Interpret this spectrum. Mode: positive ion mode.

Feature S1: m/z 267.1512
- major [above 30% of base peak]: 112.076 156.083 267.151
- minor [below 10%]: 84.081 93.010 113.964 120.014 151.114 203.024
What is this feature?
No confident match or formula. Retention time: 0.7 min.

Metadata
Source given for the study: environmental samples
Mass spectrometer: Q Exactive
Extract: solid phase extraction (PPL), methanol
Method: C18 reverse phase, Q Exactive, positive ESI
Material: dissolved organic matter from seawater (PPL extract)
Dataset: Lab ETNP 2017 and 2018
Repository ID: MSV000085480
